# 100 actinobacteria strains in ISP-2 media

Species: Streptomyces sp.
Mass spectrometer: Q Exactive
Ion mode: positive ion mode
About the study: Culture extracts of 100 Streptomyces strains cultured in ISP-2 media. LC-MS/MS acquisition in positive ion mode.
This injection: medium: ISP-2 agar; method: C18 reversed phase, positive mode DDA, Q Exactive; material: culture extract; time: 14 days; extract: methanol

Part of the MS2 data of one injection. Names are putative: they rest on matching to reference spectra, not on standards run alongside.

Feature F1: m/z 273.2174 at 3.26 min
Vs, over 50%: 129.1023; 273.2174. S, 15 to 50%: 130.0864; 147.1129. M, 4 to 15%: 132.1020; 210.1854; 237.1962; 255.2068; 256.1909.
C14H28N2O3, [M+H]+: Lys-C8:0 or an isomer (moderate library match). CCCCCCCC(=O)NC(CCCCN)C(=O)O.
Peak assignments: 273.2174 = C14H29N2O3+ (precursor); 256.1909 = C14H26NO3+ loss of NH3; 255.2068 = C14H27N2O2+ loss of H2O; 237.1962 = C14H25N2O+ loss of 2 H2O; 210.1854 = C13H24NO+ loss of CH5NO2; 147.1129 = C6H15N2O2+ loss of C8H14O; 130.0864 = C6H12NO2+ loss of C8H17NO

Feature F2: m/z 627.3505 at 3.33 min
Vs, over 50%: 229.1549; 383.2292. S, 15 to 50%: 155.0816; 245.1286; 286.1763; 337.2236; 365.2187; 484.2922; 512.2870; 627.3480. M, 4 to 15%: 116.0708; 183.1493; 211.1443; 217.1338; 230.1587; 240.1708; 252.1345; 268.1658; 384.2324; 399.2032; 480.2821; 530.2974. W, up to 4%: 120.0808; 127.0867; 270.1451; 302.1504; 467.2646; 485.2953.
Likely formula C32H46N6O7 ([M+H]+, ion C32H47N6O7+). Class: Polypeptides.
Chance of each structure for C32H46N6O7 [M+H]+: Isoleucine, L-prolyl-phenylalanyl-prolylglycyl-prolyl-, CCC(C)C(NC(=O)C1CCCN1C(=O)CNC(=O)C1CCCN1C(=O)C(Cc1ccccc1)NC(=O)C1CCCN1)C(=O)O (0.12); CC(C)CC(NC(=O)C1CCCN1C(=O)CNC(=O)C1CCCN1C(=O)C(N)Cc1ccccc1)C(=O)N1CCCC1C(=O)O (in silico) (0.03); not listed (0.85)
Peak assignments: 627.3480 = C32H47N6O7+ (precursor); 530.2974 = C27H40N5O6+ loss of C5H7NO; 512.2870 = C27H38N5O5+ loss of C5H9NO2; 484.2922 = C26H38N5O4+ loss of C6H9NO3; 480.2821 = C23H38N5O6+ loss of C9H9NO; 399.2032 = C21H27N4O4+; 383.2292 = C18H31N4O5+; 365.2187 = C18H29N4O4+; 286.1763 = C13H24N3O4+; 268.1658 = C13H22N3O3+; 252.1345 = C12H18N3O3+; 245.1286 = C14H17N2O2+; 240.1708 = C12H22N3O2+; 229.1549 = C11H21N2O3+; 217.1338 = C13H17N2O+; 211.1443 = C11H19N2O2+; 183.1493 = C10H19N2O+; 155.0816 = C7H11N2O2+; 116.0708 = C5H10NO2+

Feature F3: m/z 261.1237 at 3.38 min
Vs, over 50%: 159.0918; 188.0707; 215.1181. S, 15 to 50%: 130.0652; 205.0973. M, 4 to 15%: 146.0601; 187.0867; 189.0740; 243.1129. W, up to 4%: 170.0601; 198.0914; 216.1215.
Ion formula C14H17N2O3+; adduct and structure open. Class: Carboxylic acids and derivatives. May be an in-source fragment.
Peak assignments: 243.1129 = C14H15N2O2+ loss of H2O; 215.1181 = C13H15N2O+ loss of CH2O2; 205.0973 = C11H13N2O2+ loss of C3H4O; 188.0707 = C11H10NO2+ loss of C3H7NO; 187.0867 = C11H11N2O+ loss of C3H6O2; 159.0918 = C10H11N2+ loss of C4H6O3; 146.0601 = C9H8NO+ loss of C5H9NO2; 130.0652 = C9H8N+ loss of C5H9NO3

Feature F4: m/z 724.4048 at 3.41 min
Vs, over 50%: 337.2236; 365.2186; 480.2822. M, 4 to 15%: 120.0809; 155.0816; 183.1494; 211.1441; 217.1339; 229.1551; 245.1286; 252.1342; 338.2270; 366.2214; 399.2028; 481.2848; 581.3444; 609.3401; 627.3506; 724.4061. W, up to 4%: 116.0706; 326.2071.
Likely formula C37H53N7O8 ([M+H]+, ion C37H54N7O8+).
Chance of each structure for C37H53N7O8 [M+H]+: CCC(C)C(NC(=O)C1CCCN1C(=O)CNC(=O)C1CCCN1C(=O)C(Cc1ccccc1)NC(=O)C1CCCN1)C(=O)N1CCCC1C(=O)O (in silico) (0.15); CC(C)CC(NC(=O)C1CCCN1C(=O)CNC(=O)C1CCCN1C(=O)C(Cc1ccccc1)NC(=O)C1CCCN1)C(=O)N1CCCC1C(=O)O (in silico) (0.03); not listed (0.82)
Peak assignments: 724.4061 = C37H54N7O8+ (precursor); 627.3506 = C32H47N6O7+ loss of C5H7NO; 480.2822 = C23H38N5O6+; 252.1342 = C12H18N3O3+; 245.1286 = C14H17N2O2+; 229.1551 = C11H21N2O3+; 217.1339 = C13H17N2O+; 211.1441 = C11H19N2O2+; 183.1494 = C10H19N2O+; 155.0816 = C7H11N2O2+; 120.0809 = C8H10N+

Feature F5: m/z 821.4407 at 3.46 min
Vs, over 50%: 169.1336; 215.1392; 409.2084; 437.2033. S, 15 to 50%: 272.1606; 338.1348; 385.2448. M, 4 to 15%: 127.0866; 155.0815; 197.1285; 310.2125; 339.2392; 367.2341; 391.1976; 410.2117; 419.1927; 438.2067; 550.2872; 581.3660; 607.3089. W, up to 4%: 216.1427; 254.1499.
Likely formula C38H60N8O12 ([M+H]+, ion C38H61N8O12+). Class: Polypeptides.
Chance of each structure for C38H60N8O12 [M+H]+: CC(C)CC(NC(=O)C(NC(=O)C1CCCN1C(=O)C(CCC(=O)O)NC(=O)C1CCC(=O)N1)C(C)C)C(=O)NCC(=O)N1CCCC1C(=O)NC(C(=O)O)C(C)C (in silico) (0.20); not listed (0.80)
Peak assignments: 310.2125 = C16H28N3O3+; 215.1392 = C10H19N2O3+; 197.1285 = C10H17N2O2+; 169.1336 = C9H17N2O+; 155.0815 = C7H11N2O2+; 127.0866 = C6H11N2O+

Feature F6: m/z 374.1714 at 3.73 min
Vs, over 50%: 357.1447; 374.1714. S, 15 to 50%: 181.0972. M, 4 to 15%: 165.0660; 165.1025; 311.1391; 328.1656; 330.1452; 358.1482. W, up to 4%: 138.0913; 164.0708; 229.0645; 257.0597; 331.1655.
Ion formula C19H24N3O5+; adduct and structure open.
Peak assignments: 374.1714 = C19H24N3O5+ (precursor); 357.1447 = C19H21N2O5+ loss of NH3; 330.1452 = C17H20N3O4+ loss of C2H4O; 328.1656 = C18H22N3O3+ loss of CH2O2; 311.1391 = C18H19N2O3+ loss of CH5NO2; 181.0972 = C9H13N2O2+ loss of C10H11NO3; 165.1025 = C9H13N2O+; 165.0660 = C8H9N2O2+

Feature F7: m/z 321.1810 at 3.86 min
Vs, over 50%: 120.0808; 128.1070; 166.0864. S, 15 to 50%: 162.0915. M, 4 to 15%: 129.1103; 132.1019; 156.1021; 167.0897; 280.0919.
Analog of Valylphenylalanine (CC(C)C(N)C(=O)NC(Cc1ccccc1)C(=O)O); mass difference +56.0262, +C3H4O. That gives C17H24N2O4 ([M+H]+). Treat the relationship as a lead only.
Peak assignments: 166.0864 = C9H12NO2+ loss of C8H13NO2; 128.1070 = C7H14NO+ loss of C10H11NO3; 120.0808 = C8H10N+

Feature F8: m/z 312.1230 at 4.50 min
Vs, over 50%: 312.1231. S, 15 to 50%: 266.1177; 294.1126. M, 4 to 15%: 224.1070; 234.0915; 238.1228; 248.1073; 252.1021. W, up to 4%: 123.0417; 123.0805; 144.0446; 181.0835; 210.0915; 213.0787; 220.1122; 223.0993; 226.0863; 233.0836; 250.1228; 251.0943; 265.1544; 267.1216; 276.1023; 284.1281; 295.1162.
Ion formula C18H18NO4+; adduct and structure open.
Peak assignments: 312.1231 = C18H18NO4+ (precursor); 294.1126 = C18H16NO3+ loss of H2O; 284.1281 = C17H18NO3+ loss of CO; 276.1023 = C18H14NO2+ loss of 2 H2O; 266.1177 = C17H16NO2+ loss of CH2O2; 252.1021 = C16H14NO2+ loss of C2H4O2; 250.1228 = C17H16NO+ loss of CH2O3; 248.1073 = C17H14NO+ loss of CH2O2 + H2O; 238.1228 = C16H16NO+ loss of C2H2O3; 234.0915 = C16H12NO+ loss of C2H6O3; 226.0863 = C14H12NO2+ loss of C4H6O2; 224.1070 = C15H14NO+ loss of C3H4O3; 210.0915 = C14H12NO+ loss of C4H6O3

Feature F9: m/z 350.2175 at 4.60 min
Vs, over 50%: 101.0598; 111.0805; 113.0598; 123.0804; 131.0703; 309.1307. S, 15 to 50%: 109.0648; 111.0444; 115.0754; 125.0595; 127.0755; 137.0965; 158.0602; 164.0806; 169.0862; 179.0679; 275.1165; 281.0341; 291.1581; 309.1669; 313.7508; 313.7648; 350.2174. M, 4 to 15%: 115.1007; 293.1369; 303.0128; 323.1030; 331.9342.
Ion formula C16H32NO7+; adduct and structure open.
Peak assignments: 350.2174 = C16H32NO7+ (precursor); 169.0862 = C9H13O3+ loss of C7H19NO4; 158.0602 = C10H8NO+ loss of C6H24O6; 137.0965 = C9H13O+; 131.0703 = C6H11O3+; 127.0755 = C7H11O2+; 125.0595 = C7H9O2+; 123.0804 = C8H11O+; 115.0754 = C6H11O2+; 113.0598 = C6H9O2+; 111.0805 = C7H11O+; 111.0444 = C6H7O2+; 109.0648 = C7H9O+; 101.0598 = C5H9O2+

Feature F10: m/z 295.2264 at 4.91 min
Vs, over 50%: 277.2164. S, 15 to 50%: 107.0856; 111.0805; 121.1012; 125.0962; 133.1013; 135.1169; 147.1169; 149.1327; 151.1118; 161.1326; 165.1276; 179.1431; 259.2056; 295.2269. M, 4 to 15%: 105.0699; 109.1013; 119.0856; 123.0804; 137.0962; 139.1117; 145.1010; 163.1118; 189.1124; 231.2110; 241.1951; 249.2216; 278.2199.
Ion formula C18H31O3+; adduct and structure open.
Peak assignments: 295.2269 = C18H31O3+ (precursor); 277.2164 = C18H29O2+ loss of H2O; 259.2056 = C18H27O+ loss of 2 H2O; 249.2216 = C17H29O+ loss of CH2O2; 241.1951 = C18H25+ loss of 3 H2O; 231.2110 = C17H27+ loss of CH2O2 + H2O; 179.1431 = C12H19O+ loss of C6H12O2; 165.1276 = C11H17O+ loss of C7H14O2; 163.1118 = C11H15O+ loss of C7H16O2; 161.1326 = C12H17+ loss of C6H14O3; 151.1118 = C10H15O+ loss of C8H16O2; 149.1327 = C11H17+ loss of C7H14O3; 147.1169 = C11H15+ loss of C7H16O3; 145.1010 = C11H13+ loss of C7H18O3; 139.1117 = C9H15O+ loss of C9H16O2; 137.0962 = C9H13O+ loss of C9H18O2; 135.1169 = C10H15+ loss of C8H16O3; 133.1013 = C10H13+ loss of C8H18O3; 125.0962 = C8H13O+ loss of C10H18O2; 123.0804 = C8H11O+ loss of C10H20O2; 121.1012 = C9H13+ loss of C9H18O3; 119.0856 = C9H11+ loss of C9H20O3; 111.0805 = C7H11O+ loss of C11H20O2; 109.1013 = C8H13+ loss of C10H18O3; 107.0856 = C8H11+ loss of C10H20O3; 105.0699 = C8H9+ loss of C10H22O3

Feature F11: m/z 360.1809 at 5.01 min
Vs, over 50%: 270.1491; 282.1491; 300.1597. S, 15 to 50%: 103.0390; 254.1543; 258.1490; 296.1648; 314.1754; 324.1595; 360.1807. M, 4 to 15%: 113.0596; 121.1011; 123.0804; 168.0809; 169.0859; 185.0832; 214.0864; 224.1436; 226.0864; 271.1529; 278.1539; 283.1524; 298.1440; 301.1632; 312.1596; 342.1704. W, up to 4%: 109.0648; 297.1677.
Likely formula C20H25NO5 ([M+H]+, ion C20H26NO5+).
Peak assignments: 360.1807 = C20H26NO5+ (precursor); 342.1704 = C20H24NO4+ loss of H2O; 324.1595 = C20H22NO3+ loss of 2 H2O; 314.1754 = C19H24NO3+ loss of CH2O2; 312.1596 = C19H22NO3+ loss of CH4O2; 300.1597 = C18H22NO3+ loss of C2H4O2; 298.1440 = C18H20NO3+ loss of C2H6O2; 296.1648 = C19H22NO2+ loss of CH2O2 + H2O; 282.1491 = C18H20NO2+ loss of C2H6O3; 278.1539 = C19H20NO+ loss of CH6O4; 270.1491 = C17H20NO2+ loss of C3H6O3; 258.1490 = C16H20NO2+ loss of C4H6O3; 254.1543 = C17H20NO+ loss of C3H6O4; 226.0864 = C14H12NO2+ loss of C6H14O3; 224.1436 = C16H18N+ loss of C4H8O5; 214.0864 = C13H12NO2+ loss of C7H14O3; 169.0859 = C9H13O3+ loss of C11H13NO2; 168.0809 = C12H10N+ loss of C8H16O5; 123.0804 = C8H11O+; 121.1011 = C9H13+; 113.0596 = C6H9O2+; 103.0390 = C4H7O3+

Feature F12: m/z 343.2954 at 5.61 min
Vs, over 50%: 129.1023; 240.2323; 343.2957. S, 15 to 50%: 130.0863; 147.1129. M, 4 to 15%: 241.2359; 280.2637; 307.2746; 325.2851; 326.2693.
Ion formula C19H39N2O3+; adduct and structure open. Class: Carboxylic acids and derivatives.
Peak assignments: 343.2957 = C19H39N2O3+ (precursor); 326.2693 = C19H36NO3+ loss of NH3; 325.2851 = C19H37N2O2+ loss of H2O; 307.2746 = C19H35N2O+ loss of 2 H2O; 280.2637 = C18H34NO+ loss of CH5NO2; 240.2323 = C15H30NO+ loss of C4H9NO2; 147.1129 = C6H15N2O2+ loss of C13H24O; 130.0863 = C6H12NO2+

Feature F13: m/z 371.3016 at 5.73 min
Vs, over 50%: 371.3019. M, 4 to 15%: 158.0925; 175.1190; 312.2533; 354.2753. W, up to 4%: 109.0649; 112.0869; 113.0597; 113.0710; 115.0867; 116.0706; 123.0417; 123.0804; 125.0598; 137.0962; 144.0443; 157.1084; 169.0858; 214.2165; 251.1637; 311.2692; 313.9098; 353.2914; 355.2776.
Likely formula C19H38N4O3 ([M+H]+, ion C19H39N4O3+). Class: Carboxylic acids and derivatives.
Peak assignments: 371.3019 = C19H39N4O3+ (precursor); 354.2753 = C19H36N3O3+ loss of NH3; 353.2914 = C19H37N4O2+ loss of H2O; 312.2533 = C18H34NO3+ loss of CH5N3; 311.2692 = C18H35N2O2+ loss of CH4N2O; 214.2165 = C13H28NO+ loss of C6H11N3O2; 175.1190 = C6H15N4O2+ loss of C13H24O; 169.0858 = C9H13O3+; 158.0925 = C6H12N3O2+; 157.1084 = C6H13N4O+; 144.0443 = C9H6NO+; 137.0962 = C9H13O+; 125.0598 = C7H9O2+; 123.0804 = C8H11O+; 116.0706 = C5H10NO2+; 115.0867 = C5H11N2O+; 113.0710 = C5H9N2O+; 113.0597 = C6H9O2+; 112.0869 = C5H10N3+; 109.0649 = C7H9O+

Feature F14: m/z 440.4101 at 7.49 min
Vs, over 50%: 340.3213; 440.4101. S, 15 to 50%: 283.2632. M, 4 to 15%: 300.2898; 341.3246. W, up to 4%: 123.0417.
Likely formula C27H53NO3 ([M+H]+, ion C27H54NO3+). Class: Fatty Acyls.
Chance of each structure for C27H53NO3 [M+H]+: CCCCCCCCCCCCCCCC(=O)OCCN1C(C)(C)CC(O)CC1(C)C (in silico) (0.21); not listed (0.79)
Peak assignments: 440.4101 = C27H54NO3+ (precursor); 340.3213 = C21H42NO2+ loss of C6H12O; 300.2898 = C18H38NO2+ loss of C9H16O; 283.2632 = C18H35O2+ loss of C9H19NO

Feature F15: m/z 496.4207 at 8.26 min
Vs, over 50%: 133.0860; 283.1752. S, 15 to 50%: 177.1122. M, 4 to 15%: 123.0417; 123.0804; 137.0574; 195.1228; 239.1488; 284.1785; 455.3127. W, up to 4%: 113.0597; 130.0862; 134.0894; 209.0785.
Likely formula C26H54O7 ([M+NH4]+, ion C26H58NO7+). Class: Organooxygen compounds.
Chance of each structure for C26H54O7 [M+NH4]+: 3,6,9,12,15,18-Hexaoxadotriacontan-1-ol, CCCCCCCCCCCCCCOCCOCCOCCOCCOCCOCCO (0.43); CCCCCCCCCCCCC(C)OCCOCCOCCOCCOCCOCCO (in silico) (0.07); not listed (0.50)
Peak assignments: 283.1752 = C12H27O7+; 239.1488 = C10H23O6+; 195.1228 = C8H19O5+; 123.0804 = C8H11O+

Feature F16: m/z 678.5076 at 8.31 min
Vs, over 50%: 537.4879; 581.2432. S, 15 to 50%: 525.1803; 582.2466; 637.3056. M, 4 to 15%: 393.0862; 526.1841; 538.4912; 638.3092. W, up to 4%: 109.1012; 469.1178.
Level 3: PE 31:0 | C36H72NO8P | [M+H]+. Sum composition; the individual chains are not resolved.
Peak assignments: 537.4879 = C34H65O4+ loss of C2H8NO4P

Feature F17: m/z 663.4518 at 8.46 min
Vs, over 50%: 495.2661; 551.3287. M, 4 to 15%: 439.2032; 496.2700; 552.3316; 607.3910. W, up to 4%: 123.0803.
Putatively Tris(2,4-di-tert-butylphenyl)phosphate (C42H63O4P, [M+H]+): CC(C)(C)c1ccc(OP(=O)(Oc2ccc(C(C)(C)C)cc2C(C)(C)C)Oc2ccc(C(C)(C)C)cc2C(C)(C)C)c(C(C)(C)C)c1. Compound class: Organic acids and derivatives / Organic phosphoric acids and derivatives.
Peak assignments: 607.3910 = C38H56O4P+ loss of C4H8; 551.3287 = C34H48O4P+ loss of C8H16; 495.2661 = C30H40O4P+ loss of C12H24; 439.2032 = C26H32O4P+

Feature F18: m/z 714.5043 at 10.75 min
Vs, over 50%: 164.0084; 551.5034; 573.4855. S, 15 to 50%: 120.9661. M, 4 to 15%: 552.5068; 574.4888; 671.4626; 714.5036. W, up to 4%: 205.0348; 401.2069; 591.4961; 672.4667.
Likely formula C37H74NO8P ([M+Na]+, ion C37H74NNaO8P+).
Peak assignments: 714.5036 = C37H74NNaO8P+ (precursor); 671.4626 = C35H69NaO8P+ loss of C2H5N; 573.4855 = C35H66NaO4+ loss of C2H8NO4P; 164.0084 = C2H8NNaO4P+

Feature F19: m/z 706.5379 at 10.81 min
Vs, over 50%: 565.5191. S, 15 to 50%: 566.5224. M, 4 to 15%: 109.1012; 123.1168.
phosphatidylethanolamine; PE 33:0; C38H76NO8P; [M+H]+. Sum composition; the individual chains are not resolved.
Peak assignments: 565.5191 = C36H69O4+ loss of C2H8NO4P; 123.1168 = C9H15+; 109.1012 = C8H13+
